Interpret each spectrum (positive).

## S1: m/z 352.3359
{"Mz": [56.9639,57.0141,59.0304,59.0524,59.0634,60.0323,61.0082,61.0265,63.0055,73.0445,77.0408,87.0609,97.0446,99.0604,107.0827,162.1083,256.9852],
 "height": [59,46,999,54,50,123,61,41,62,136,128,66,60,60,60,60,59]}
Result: Not annotated. Observed at 18.8 min.

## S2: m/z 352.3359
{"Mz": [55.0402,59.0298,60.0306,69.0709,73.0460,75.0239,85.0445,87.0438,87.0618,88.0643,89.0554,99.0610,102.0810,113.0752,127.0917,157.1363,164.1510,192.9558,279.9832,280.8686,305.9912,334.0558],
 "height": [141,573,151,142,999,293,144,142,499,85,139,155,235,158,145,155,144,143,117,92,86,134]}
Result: No annotation. Observed at 18.3 min.

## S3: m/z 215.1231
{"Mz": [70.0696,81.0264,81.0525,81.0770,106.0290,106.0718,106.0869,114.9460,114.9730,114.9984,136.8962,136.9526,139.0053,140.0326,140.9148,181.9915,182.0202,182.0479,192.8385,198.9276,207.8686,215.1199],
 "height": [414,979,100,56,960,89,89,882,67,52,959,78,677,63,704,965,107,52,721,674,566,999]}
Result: No annotation. Observed at 10.6 min.

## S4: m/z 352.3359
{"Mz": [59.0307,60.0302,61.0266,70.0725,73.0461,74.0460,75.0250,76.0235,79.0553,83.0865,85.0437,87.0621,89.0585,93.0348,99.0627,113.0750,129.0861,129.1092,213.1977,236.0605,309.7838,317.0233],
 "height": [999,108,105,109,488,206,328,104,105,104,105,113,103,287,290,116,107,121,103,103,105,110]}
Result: No annotation. Observed at 12.6 min.

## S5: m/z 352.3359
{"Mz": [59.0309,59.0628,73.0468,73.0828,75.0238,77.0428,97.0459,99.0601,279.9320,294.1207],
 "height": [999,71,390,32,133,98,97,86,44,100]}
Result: No annotation. Observed at 14.0 min.

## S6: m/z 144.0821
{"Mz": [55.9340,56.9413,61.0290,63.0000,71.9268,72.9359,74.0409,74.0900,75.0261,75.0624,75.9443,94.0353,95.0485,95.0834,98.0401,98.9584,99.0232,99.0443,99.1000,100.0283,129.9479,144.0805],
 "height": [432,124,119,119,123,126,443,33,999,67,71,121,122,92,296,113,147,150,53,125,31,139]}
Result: Unassigned. Observed at 18.7 min.

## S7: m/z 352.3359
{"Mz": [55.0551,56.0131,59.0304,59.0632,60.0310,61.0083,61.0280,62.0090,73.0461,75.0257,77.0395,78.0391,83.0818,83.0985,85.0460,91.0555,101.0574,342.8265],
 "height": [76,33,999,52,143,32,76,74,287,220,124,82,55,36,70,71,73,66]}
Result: Unassigned. Observed at 13.4 min.

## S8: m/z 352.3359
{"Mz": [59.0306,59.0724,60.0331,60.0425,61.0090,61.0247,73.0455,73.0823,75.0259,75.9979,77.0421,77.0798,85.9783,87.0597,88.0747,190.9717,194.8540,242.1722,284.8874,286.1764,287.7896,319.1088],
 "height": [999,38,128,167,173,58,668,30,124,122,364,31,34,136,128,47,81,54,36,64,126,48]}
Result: No annotation. Observed at 10.7 min.

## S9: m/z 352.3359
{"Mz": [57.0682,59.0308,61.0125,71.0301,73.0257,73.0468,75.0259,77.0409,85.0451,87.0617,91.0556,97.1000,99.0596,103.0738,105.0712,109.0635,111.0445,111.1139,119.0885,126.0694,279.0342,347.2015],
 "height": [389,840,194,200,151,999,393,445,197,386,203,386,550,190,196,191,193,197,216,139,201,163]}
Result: No confident match or formula. Observed at 14.2 min.

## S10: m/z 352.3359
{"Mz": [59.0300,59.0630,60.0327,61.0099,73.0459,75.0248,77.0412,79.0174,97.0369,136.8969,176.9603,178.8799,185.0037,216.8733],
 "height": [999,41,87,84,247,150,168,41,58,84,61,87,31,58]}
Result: Unassigned. Observed at 15.4 min.

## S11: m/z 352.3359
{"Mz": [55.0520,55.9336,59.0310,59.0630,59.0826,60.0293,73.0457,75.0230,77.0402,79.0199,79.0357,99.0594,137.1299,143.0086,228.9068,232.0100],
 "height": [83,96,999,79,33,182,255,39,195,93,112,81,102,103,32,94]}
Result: Not annotated. Observed at 14.9 min.

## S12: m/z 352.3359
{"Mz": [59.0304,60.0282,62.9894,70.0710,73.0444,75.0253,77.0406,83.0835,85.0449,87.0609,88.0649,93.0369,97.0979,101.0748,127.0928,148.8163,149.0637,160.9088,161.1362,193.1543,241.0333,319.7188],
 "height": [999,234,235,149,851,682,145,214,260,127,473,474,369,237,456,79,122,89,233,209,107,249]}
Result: Not annotated. Observed at 16.1 min.

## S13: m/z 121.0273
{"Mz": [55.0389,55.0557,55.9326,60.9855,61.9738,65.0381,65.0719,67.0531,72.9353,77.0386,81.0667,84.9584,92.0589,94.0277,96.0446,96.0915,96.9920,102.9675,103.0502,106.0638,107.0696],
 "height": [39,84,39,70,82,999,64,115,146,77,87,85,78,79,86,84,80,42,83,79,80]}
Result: Ion formula C7H5O2+; adduct and structure open. Observed at 16.0 min.
Peaks: 65.0381 C5H5+ (C2O2 lost); 77.0386 C6H5+ (CO2 lost)

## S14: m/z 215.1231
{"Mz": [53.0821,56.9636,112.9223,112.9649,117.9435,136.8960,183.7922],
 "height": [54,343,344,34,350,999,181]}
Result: Unknown. Observed at 10.6 min.

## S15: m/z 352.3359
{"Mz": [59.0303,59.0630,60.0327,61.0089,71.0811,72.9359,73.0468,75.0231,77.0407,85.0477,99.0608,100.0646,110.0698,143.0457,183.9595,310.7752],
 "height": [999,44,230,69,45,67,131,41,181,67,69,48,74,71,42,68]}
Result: No confident match or formula. Observed at 14.5 min.

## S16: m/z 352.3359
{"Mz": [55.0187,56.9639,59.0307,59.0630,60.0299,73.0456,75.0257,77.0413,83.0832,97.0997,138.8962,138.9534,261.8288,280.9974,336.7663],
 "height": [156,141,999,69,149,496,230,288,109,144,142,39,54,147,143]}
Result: No confident match or formula. Observed at 12.6 min.

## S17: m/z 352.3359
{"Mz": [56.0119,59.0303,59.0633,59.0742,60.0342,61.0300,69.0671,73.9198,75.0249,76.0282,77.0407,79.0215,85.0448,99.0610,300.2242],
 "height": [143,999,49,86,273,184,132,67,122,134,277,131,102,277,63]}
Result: Unassigned. Observed at 19.0 min.

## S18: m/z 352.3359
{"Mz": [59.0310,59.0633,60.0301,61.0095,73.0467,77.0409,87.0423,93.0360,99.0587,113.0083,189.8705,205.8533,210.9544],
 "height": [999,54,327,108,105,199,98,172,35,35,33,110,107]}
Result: No annotation. Observed at 14.7 min.

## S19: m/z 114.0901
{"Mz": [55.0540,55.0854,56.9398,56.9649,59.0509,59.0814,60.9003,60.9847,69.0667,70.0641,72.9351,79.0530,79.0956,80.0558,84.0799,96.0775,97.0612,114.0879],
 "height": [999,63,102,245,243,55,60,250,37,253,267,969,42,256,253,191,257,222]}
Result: Likely formula C6H11NO ([M+H]+, ion C6H12NO+). Observed at 19.4 min.
Peaks: 55.0540 C4H7+ (C2H5NO lost); 70.0641 C4H8N+ (C2H4O lost); 79.0530 C6H7+ (H2O + NH3 lost); 84.0799 C5H10N+ (CH2O lost)

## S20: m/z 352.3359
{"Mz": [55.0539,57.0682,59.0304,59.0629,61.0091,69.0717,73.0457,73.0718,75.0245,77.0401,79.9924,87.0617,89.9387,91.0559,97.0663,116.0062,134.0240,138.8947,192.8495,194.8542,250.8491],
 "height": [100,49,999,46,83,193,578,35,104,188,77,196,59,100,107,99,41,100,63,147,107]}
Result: Unknown. Observed at 10.1 min.

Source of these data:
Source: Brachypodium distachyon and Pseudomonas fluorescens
MS platform: 6520 Quadrupole Time-of-Flight LC/MS
Study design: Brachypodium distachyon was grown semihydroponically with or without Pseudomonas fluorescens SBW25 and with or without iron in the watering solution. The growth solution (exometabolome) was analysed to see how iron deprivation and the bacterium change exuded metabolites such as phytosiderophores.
Strain: Bd21 and SBW25
Material: plant growth solution
Title: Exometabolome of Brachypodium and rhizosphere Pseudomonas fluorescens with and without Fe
